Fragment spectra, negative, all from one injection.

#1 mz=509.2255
strong (>30%): 331.176 [C16H27O7-] 463.219 [C21H35O11-]
medium (5-30%): 59.014 [C2H3O2-] 71.014 [C3H3O2-] 73.030 [C3H5O2-] 85.030 [C4H5O2-] 89.024 [C3H5O3-] 99.009 [C4H3O3-] 101.024 [C4H5O3-] 113.024 [C5H5O3-] 149.045 161.046 464.222
weak (<5%): 83.014 96.960 125.025 131.035 143.035 159.030 191.056 [C7H11O6-] 233.067 332.179
Assignment: Ion formula C22H37O13-; adduct and structure open.

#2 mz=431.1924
strong (>30%): 59.014 [C2H3O2-] 89.024 [C3H5O3-]
medium (5-30%): 71.014 [C3H3O2-] 85.029 [C4H5O2-] 101.024 [C4H5O3-] 113.024 [C5H5O3-] 119.035 [C4H7O4-] 131.035 161.046 179.056 221.067
weak (<5%): 73.030 83.050 87.009 95.014 143.035 195.066 341.108
Assignment: Ion formula C20H31O10-; adduct and structure open.

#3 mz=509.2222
strong (>30%): 331.176 [C16H27O7-] 463.219 [C21H35O11-]
medium (5-30%): 59.014 [C2H3O2-] 71.014 [C3H3O2-] 73.030 [C3H5O2-] 85.030 [C4H5O2-] 89.024 [C3H5O3-] 101.024 [C4H5O3-] 113.024 [C5H5O3-] 161.046 464.222
weak (<5%): 83.014 99.009 [C4H3O3-] 125.024 159.030 233.067 332.179
Assignment: Ion formula C22H37O13-; adduct and structure open.

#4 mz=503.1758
strong (>30%): 59.014 [C2H3O2-] 71.014 [C3H3O2-] 89.024 [C3H5O3-] 97.030 [C5H5O2-] 101.024 [C4H5O3-] 113.024 [C5H5O3-] 503.177 [C22H31O13- (precursor)]
medium (5-30%): 73.030 [C3H5O2-] 83.014 [C4H3O2-] 85.030 [C4H5O2-] 87.009 [C3H3O3-] 95.014 [C5H3O2-] 99.009 [C4H3O3-] 119.035 [C4H7O4-] 131.035 161.046 161.061 179.071 221.067 341.123 [C16H21O8-]
weak (<5%): 125.025 [C6H5O3-] 135.082 [C9H11O-] 143.035 179.056
Assignment: Ion formula C22H31O13-; adduct and structure open.

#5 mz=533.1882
strong (>30%): 59.014 [C2H3O2-] 71.014 [C3H3O2-] 89.024 [C3H5O3-] 101.024 [C4H5O3-] 113.024 [C5H5O3-] 119.035 [C4H7O4-] 161.046 179.056 221.064 221.066 221.067 221.068
medium (5-30%): 73.030 [C3H5O2-] 83.014 [C4H3O2-] 85.030 [C4H5O2-] 87.009 [C3H3O3-] 95.014 [C5H3O2-] 101.026 [C4H5O3-] 113.026 [C5H5O3-] 116.929 119.034 [C4H7O4-] 131.033 131.035 131.036 143.035 159.030 161.044 161.047 163.077 [C10H11O2-] 179.054 179.058 221.063 221.070
weak (<5%): 125.024 [C6H5O3-] 143.034 145.066 [C10H9O-]
Assignment: Likely formula C22H32O12 ([M+HCOO]-, ion C23H33O14-).
